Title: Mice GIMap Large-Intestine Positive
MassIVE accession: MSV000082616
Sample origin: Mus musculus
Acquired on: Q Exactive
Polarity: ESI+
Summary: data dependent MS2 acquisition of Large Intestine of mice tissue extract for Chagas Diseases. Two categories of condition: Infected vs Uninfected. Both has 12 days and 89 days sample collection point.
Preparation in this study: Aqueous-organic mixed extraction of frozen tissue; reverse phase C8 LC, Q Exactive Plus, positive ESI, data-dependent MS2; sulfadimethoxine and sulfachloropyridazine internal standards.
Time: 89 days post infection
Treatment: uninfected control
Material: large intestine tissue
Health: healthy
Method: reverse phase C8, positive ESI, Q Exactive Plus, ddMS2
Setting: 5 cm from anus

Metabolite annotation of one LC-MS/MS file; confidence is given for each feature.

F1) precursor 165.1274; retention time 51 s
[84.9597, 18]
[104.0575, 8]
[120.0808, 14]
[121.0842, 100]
Unknown.

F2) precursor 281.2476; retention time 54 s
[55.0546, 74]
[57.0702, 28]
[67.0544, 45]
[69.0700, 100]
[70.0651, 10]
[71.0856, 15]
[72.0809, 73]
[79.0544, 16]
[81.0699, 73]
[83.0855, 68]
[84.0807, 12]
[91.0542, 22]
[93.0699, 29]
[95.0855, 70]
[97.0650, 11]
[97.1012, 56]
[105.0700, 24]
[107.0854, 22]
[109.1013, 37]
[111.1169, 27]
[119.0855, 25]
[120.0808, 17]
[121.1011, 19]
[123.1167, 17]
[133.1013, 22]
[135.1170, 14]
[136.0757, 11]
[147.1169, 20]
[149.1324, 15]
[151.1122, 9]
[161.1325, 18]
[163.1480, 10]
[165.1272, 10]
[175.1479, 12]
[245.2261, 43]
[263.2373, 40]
Lipid FA 18:2 (C18H32O2, [M+H]+), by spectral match. The chain is known only by its carbons and double bonds.
Annotated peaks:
263.2373 C18H31O+ loss of H2O
245.2261 C18H29+ loss of 2 H2O
165.1272 C11H17O+
163.1480 C12H19+
151.1122 C10H15O+
149.1324 C11H17+
147.1169 C11H15+
135.1170 C10H15+
133.1013 C10H13+
123.1167 C9H15+
121.1011 C9H13+
119.0855 C9H11+
111.1169 C8H15+
109.1013 C8H13+
107.0854 C8H11+
105.0700 C8H9+
97.1012 C7H13+
97.0650 C6H9O+
95.0855 C7H11+
93.0699 C7H9+
91.0542 C7H7+
83.0855 C6H11+
81.0699 C6H9+
79.0544 C6H7+
71.0856 C5H11+
69.0700 C5H9+
67.0544 C5H7+
57.0702 C4H9+
55.0546 C4H7+

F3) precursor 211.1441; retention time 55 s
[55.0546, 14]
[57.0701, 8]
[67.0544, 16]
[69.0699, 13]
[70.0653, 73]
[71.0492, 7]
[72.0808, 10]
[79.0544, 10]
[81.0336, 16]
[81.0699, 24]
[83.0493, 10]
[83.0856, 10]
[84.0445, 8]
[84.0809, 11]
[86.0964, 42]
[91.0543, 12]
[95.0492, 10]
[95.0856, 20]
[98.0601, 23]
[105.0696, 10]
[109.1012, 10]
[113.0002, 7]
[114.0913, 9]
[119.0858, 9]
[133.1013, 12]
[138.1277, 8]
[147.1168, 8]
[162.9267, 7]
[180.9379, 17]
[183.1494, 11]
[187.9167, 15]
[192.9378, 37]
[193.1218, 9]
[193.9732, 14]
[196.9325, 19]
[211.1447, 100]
C11H19N2O2+; most likely C11H18N2O2 as [M+H]+. No structure assigned.
Ranked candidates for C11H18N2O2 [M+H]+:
Cyclo(proline-leucine), CC(C)CC1NC(=O)C2CCCN2C1=O (48%)
other (52%)
Annotated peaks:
211.1447 C11H19N2O2+ precursor
183.1494 C10H19N2O+ loss of CO
138.1277 C9H16N+ loss of C2H3NO2
133.1013 C10H13+ loss of CH6N2O2
119.0858 C9H11+ loss of C2H8N2O2
114.0913 C6H12NO+ loss of C5H7NO
109.1012 C8H13+
105.0696 C8H9+
98.0601 C5H8NO+
95.0856 C7H11+
95.0492 C6H7O+
91.0543 C7H7+
86.0964 C5H12N+
84.0809 C5H10N+
84.0445 C4H6NO+
83.0856 C6H11+
83.0493 C5H7O+
81.0699 C6H9+
81.0336 C5H5O+
79.0544 C6H7+
72.0808 C4H10N+
71.0492 C4H7O+
70.0653 C4H8N+
69.0699 C5H9+
67.0544 C5H7+
57.0701 C4H9+
55.0546 C4H7+

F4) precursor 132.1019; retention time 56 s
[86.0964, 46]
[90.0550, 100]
C6H14NO2+; most likely C6H13NO2 as [M+H]+. No structure assigned.
Ranked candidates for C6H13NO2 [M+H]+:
2-(propan-2-ylamino)propanoic acid, CC(C)NC(C)C(=O)O (5%)
Leucine, CC(C)CC(N)C(=O)O (5%)
other (90%)
Annotated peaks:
90.0550 C3H8NO2+ loss of C3H6
86.0964 C5H12N+ loss of CH2O2

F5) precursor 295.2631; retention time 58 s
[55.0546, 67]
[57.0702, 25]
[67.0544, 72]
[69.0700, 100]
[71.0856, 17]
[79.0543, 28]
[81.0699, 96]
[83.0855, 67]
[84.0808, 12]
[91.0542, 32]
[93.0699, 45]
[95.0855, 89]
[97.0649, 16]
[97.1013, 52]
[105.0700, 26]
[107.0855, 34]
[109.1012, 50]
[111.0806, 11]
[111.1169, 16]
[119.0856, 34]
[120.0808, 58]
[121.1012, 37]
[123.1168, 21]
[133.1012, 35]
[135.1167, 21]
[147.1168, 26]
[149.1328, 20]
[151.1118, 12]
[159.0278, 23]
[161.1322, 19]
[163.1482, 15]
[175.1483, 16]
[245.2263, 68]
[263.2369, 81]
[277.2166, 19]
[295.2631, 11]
Not annotated.

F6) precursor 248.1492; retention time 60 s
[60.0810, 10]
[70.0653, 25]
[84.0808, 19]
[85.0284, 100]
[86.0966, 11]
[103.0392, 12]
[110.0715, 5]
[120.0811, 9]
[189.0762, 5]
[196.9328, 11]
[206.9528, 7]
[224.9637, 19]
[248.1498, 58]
Level 3: CAR 4:0;O | C11H21NO5 | [M+H]+.
Annotated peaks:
248.1498 C11H22NO5+ precursor
189.0762 C8H13O5+ loss of C3H9N
120.0811 C8H10N+
103.0392 C4H7O3+
86.0966 C5H12N+
85.0284 C4H5O2+
84.0808 C5H10N+
70.0653 C4H8N+
60.0810 C3H10N+

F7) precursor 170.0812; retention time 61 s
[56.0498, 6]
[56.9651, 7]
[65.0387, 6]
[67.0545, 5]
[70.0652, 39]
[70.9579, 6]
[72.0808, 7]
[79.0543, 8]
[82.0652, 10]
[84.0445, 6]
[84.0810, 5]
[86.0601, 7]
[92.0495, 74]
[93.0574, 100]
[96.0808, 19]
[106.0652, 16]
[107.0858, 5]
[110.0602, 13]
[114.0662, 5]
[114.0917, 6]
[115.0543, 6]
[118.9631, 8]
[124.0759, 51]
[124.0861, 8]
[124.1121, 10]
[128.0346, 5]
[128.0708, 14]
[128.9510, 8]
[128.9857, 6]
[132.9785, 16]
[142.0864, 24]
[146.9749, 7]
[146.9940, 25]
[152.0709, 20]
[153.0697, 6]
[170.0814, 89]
The ion is C8H12NO3+.
Annotated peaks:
170.0814 C8H12NO3+ precursor
152.0709 C8H10NO2+ loss of H2O
142.0864 C7H12NO2+ loss of CO
128.0708 C6H10NO2+ loss of C2H2O
128.0346 C5H6NO3+ loss of C3H6
124.0759 C7H10NO+ loss of CH2O2
114.0917 C6H12NO+ loss of C2O2
110.0602 C6H8NO+ loss of C2H4O2
106.0652 C7H8N+ loss of CH2O2 + H2O
96.0808 C6H10N+ loss of C2H2O3
93.0574 C6H7N+•
92.0495 C6H6N+ loss of C2H6O3
86.0601 C4H8NO+ loss of C4H4O2
84.0810 C5H10N+ loss of C3H2O3
84.0445 C4H6NO+ loss of C4H6O2
82.0652 C5H8N+ loss of C3H4O3
79.0543 C6H7+ loss of C2H5NO3
72.0808 C4H10N+ loss of C4H2O3
70.0652 C4H8N+
67.0545 C5H7+
65.0387 C5H5+
56.0498 C3H6N+

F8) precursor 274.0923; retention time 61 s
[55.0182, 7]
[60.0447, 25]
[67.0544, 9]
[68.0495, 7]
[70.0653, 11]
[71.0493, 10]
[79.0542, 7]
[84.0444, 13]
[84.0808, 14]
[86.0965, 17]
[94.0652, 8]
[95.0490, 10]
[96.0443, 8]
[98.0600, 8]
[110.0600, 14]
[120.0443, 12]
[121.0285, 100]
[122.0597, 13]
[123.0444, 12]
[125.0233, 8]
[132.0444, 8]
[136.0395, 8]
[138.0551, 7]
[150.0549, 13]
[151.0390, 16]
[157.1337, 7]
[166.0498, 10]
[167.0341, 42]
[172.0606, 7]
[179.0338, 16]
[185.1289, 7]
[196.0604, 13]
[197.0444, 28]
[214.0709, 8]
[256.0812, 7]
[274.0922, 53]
The ion is C11H16NO7+.
Annotated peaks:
274.0922 C11H16NO7+ precursor
256.0812 C11H14NO6+ loss of H2O
214.0709 C9H12NO5+ loss of C2H4O2
197.0444 C9H9O5+ loss of C2H7NO2
196.0604 C9H10NO4+ loss of C2H6O3
179.0338 C9H7O4+ loss of C2H9NO3
172.0606 C7H10NO4+
167.0341 C8H7O4+
166.0498 C8H8NO3+
151.0390 C8H7O3+
150.0549 C8H8NO2+
138.0551 C7H8NO2+
136.0395 C7H6NO2+
132.0444 C8H6NO+
125.0233 C6H5O3+
123.0444 C7H7O2+
122.0597 C7H8NO+
121.0285 C7H5O2+
120.0443 C7H6NO+
110.0600 C6H8NO+
98.0600 C5H8NO+
96.0443 C5H6NO+
95.0490 C6H7O+
94.0652 C6H8N+
86.0965 C5H12N+
84.0808 C5H10N+
84.0444 C4H6NO+
79.0542 C6H7+
71.0493 C4H7O+
70.0653 C4H8N+
68.0495 C4H6N+
67.0544 C5H7+
60.0447 C2H6NO+
55.0182 C3H3O+

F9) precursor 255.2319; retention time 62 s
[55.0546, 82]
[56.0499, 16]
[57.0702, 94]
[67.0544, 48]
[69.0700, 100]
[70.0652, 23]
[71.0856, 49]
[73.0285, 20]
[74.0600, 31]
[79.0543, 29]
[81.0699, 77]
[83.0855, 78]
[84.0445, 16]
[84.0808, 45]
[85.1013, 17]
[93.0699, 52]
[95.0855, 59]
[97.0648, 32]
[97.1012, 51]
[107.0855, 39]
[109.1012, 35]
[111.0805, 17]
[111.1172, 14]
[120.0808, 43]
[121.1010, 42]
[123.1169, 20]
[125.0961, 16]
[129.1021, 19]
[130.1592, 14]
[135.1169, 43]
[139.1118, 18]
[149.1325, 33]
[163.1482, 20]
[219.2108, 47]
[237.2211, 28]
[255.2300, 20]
Not annotated.

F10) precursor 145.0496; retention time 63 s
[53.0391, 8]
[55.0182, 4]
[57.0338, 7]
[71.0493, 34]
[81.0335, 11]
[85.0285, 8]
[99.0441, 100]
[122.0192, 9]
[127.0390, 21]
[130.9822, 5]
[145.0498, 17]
The ion is C6H9O4+.
Annotated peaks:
145.0498 C6H9O4+ precursor
127.0390 C6H7O3+ loss of H2O
99.0441 C5H7O2+ loss of CH2O2
85.0285 C4H5O2+ loss of C2H4O2
81.0335 C5H5O+ loss of CH2O2 + H2O
71.0493 C4H7O+ loss of C2H2O3
57.0338 C3H5O+ loss of C3H4O3
55.0182 C3H3O+ loss of C3H6O3
53.0391 C4H5+ loss of C2H4O4

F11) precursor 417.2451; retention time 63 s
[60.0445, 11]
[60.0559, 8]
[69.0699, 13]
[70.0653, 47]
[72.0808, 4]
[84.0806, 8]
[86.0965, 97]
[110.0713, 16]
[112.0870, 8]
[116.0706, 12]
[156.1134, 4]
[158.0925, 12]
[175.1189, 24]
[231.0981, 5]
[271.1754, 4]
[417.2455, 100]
C17H33N6O6+; most likely C17H32N6O6 as [M+H]+. No structure assigned. Likely class: Polypeptides.
Annotated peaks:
417.2455 C17H33N6O6+ precursor
271.1754 C12H23N4O3+
231.0981 C9H15N2O5+
175.1189 C6H15N4O2+
158.0925 C6H12N3O2+
156.1134 C7H14N3O+
116.0706 C5H10NO2+
112.0870 C5H10N3+
110.0713 C5H8N3+
86.0965 C5H12N+
84.0806 C5H10N+
72.0808 C4H10N+
70.0653 C4H8N+
69.0699 C5H9+
60.0445 C2H6NO+

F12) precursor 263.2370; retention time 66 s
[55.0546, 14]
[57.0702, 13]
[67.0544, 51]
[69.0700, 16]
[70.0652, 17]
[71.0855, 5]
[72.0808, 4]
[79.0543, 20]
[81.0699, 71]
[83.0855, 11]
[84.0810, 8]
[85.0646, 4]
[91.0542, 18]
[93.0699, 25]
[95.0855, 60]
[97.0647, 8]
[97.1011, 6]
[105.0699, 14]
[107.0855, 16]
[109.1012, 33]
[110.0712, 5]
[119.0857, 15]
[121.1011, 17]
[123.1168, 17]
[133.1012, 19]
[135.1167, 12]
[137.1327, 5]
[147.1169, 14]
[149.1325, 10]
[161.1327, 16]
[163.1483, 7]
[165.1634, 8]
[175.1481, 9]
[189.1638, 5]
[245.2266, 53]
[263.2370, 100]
C18H32O2, seen as [M+H-H2O]+: FA 18:2.
Annotated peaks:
263.2370 C18H31O+ precursor
175.1481 C13H19+ loss of C5H12O
161.1327 C12H17+
149.1325 C11H17+
147.1169 C11H15+
137.1327 C10H17+
135.1167 C10H15+
133.1012 C10H13+
123.1168 C9H15+
121.1011 C9H13+
119.0857 C9H11+
109.1012 C8H13+
107.0855 C8H11+
105.0699 C8H9+
97.1011 C7H13+
97.0647 C6H9O+
95.0855 C7H11+
93.0699 C7H9+
91.0542 C7H7+
85.0646 C5H9O+
83.0855 C6H11+
81.0699 C6H9+
79.0543 C6H7+
71.0855 C5H11+
69.0700 C5H9+
67.0544 C5H7+
57.0702 C4H9+
55.0546 C4H7+

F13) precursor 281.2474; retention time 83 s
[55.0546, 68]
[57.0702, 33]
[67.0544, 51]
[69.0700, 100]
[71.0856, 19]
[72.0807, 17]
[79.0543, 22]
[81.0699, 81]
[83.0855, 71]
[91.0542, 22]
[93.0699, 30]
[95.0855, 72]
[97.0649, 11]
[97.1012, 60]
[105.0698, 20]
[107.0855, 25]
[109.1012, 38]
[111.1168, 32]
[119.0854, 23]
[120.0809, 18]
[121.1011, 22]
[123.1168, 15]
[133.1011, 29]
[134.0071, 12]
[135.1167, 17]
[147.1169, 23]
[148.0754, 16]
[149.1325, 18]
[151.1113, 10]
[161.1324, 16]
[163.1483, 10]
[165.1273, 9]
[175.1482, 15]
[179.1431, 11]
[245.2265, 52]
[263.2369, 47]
Lipid FA 18:2 (C18H32O2, [M+H]+), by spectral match.
Annotated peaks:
263.2369 C18H31O+ loss of H2O
245.2265 C18H29+ loss of 2 H2O
179.1431 C12H19O+
165.1273 C11H17O+
163.1483 C12H19+
151.1113 C10H15O+
149.1325 C11H17+
147.1169 C11H15+
135.1167 C10H15+
133.1011 C10H13+
123.1168 C9H15+
121.1011 C9H13+
119.0854 C9H11+
111.1168 C8H15+
109.1012 C8H13+
107.0855 C8H11+
105.0698 C8H9+
97.1012 C7H13+
97.0649 C6H9O+
95.0855 C7H11+
93.0699 C7H9+
91.0542 C7H7+
83.0855 C6H11+
81.0699 C6H9+
79.0543 C6H7+
71.0856 C5H11+
69.0700 C5H9+
67.0544 C5H7+
57.0702 C4H9+
55.0546 C4H7+

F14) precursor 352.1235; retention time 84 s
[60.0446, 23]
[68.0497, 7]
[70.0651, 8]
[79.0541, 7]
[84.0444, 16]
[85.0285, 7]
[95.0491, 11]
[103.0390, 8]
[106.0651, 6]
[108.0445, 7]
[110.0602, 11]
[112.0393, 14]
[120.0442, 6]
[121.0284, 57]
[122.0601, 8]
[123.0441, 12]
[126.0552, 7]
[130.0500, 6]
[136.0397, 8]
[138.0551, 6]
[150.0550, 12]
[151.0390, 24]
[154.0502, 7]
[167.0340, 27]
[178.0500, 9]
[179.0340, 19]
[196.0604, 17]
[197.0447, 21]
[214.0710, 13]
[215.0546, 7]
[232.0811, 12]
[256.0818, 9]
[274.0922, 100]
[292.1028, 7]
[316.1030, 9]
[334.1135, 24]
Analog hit: Aceneuramic acid | CC(=O)NC(C(O)CC(=O)C(=O)O)C(O)C(O)C(O)CO | [M+H]+ | delta +42.0106 | +C2H2O. (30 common, 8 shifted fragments) Likely C13H21NO10, observed as [M+H]+. Probably an acetyl group added; the site is not known. The formula is firmer than the structure.
Annotated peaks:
334.1135 C13H20NO9+ loss of H2O
316.1030 C13H18NO8+ loss of 2 H2O
292.1028 C11H18NO8+ loss of C2H4O2
274.0922 C11H16NO7+ loss of C2H6O3
256.0818 C11H14NO6+ loss of C2H8O4
232.0811 C9H14NO6+
215.0546 C9H11O6+
214.0710 C9H12NO5+
179.0340 C9H7O4+
178.0500 C9H8NO3+
167.0340 C8H7O4+
154.0502 C7H8NO3+
151.0390 C8H7O3+
150.0550 C8H8NO2+
138.0551 C7H8NO2+
136.0397 C7H6NO2+
130.0500 C5H8NO3+
126.0552 C6H8NO2+
123.0441 C7H7O2+
122.0601 C7H8NO+
121.0284 C7H5O2+
120.0442 C7H6NO+
112.0393 C5H6NO2+
110.0602 C6H8NO+
108.0445 C6H6NO+
103.0390 C4H7O3+
95.0491 C6H7O+
85.0285 C4H5O2+
84.0444 C4H6NO+
68.0497 C4H6N+
60.0446 C2H6NO+

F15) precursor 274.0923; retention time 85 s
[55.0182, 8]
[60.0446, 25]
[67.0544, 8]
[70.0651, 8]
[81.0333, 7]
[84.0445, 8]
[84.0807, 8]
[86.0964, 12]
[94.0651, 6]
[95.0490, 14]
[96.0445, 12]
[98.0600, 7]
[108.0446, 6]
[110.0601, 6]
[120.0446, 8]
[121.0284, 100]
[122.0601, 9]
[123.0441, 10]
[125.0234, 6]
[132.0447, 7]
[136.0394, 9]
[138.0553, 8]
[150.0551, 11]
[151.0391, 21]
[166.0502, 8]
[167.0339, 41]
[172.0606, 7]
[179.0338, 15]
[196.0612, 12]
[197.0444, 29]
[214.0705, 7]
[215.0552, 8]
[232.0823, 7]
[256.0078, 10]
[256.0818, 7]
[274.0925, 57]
The ion is C11H16NO7+.
Annotated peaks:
274.0925 C11H16NO7+ precursor
256.0818 C11H14NO6+ loss of H2O
232.0823 C9H14NO6+ loss of C2H2O
215.0552 C9H11O6+ loss of C2H5NO
214.0705 C9H12NO5+ loss of C2H4O2
197.0444 C9H9O5+ loss of C2H7NO2
196.0612 C9H10NO4+ loss of C2H6O3
179.0338 C9H7O4+ loss of C2H9NO3
172.0606 C7H10NO4+
167.0339 C8H7O4+
166.0502 C8H8NO3+
151.0391 C8H7O3+
150.0551 C8H8NO2+
138.0553 C7H8NO2+
136.0394 C7H6NO2+
132.0447 C8H6NO+
125.0234 C6H5O3+
123.0441 C7H7O2+
122.0601 C7H8NO+
121.0284 C7H5O2+
120.0446 C7H6NO+
110.0601 C6H8NO+
108.0446 C6H6NO+
98.0600 C5H8NO+
96.0445 C5H6NO+
95.0490 C6H7O+
94.0651 C6H8N+
86.0964 C5H12N+
84.0807 C5H10N+
84.0445 C4H6NO+
81.0333 C5H5O+
70.0651 C4H8N+
67.0544 C5H7+
60.0446 C2H6NO+
55.0182 C3H3O+

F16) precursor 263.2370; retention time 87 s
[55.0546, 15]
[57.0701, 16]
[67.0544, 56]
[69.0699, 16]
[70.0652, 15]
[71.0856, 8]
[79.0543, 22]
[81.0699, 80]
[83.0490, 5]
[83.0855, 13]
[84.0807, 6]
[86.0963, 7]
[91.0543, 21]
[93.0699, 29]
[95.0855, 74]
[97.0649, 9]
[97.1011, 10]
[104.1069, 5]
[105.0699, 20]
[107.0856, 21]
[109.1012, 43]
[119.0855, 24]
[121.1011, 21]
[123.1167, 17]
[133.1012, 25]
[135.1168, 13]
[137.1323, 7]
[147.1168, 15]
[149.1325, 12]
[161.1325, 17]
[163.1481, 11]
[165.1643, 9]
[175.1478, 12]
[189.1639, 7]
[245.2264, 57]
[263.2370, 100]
FA 18:2, C18H32O2, [M+H-H2O]+ (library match).
Annotated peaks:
263.2370 C18H31O+ precursor
175.1478 C13H19+ loss of C5H12O
161.1325 C12H17+
149.1325 C11H17+
147.1168 C11H15+
137.1323 C10H17+
135.1168 C10H15+
133.1012 C10H13+
123.1167 C9H15+
121.1011 C9H13+
119.0855 C9H11+
109.1012 C8H13+
107.0856 C8H11+
105.0699 C8H9+
97.1011 C7H13+
97.0649 C6H9O+
95.0855 C7H11+
93.0699 C7H9+
91.0543 C7H7+
83.0855 C6H11+
83.0490 C5H7O+
81.0699 C6H9+
79.0543 C6H7+
71.0856 C5H11+
69.0699 C5H9+
67.0544 C5H7+
57.0701 C4H9+
55.0546 C4H7+

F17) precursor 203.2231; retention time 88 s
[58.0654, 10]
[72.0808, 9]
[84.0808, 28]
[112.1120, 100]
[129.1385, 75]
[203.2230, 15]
Neutral formula C10H26N4 ([M+H]+); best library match Spermine, SMILES NCCCNCCCCNCCCN.
Annotated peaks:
203.2230 C10H27N4+ precursor
129.1385 C7H17N2+ loss of C3H10N2
84.0808 C5H10N+
72.0808 C4H10N+
58.0654 C3H8N+

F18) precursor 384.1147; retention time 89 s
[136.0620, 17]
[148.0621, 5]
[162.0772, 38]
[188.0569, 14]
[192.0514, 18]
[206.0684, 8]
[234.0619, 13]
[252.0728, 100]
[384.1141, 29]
C14H17N5O8, seen as [M+H]+. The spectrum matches S-N6-succinyladenosine, O=C(O)CC(Nc1ncnc2c1ncn2C1OC(CO)C(O)C1O)C(=O)O (MSI level 2).
Annotated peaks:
384.1141 C14H18N5O8+ precursor
252.0728 C9H10N5O4+
234.0619 C9H8N5O3+
192.0514 C7H6N5O2+
188.0569 C8H6N5O+
162.0772 C7H8N5+
148.0621 C6H6N5+
136.0620 C5H6N5+ protonated adenine
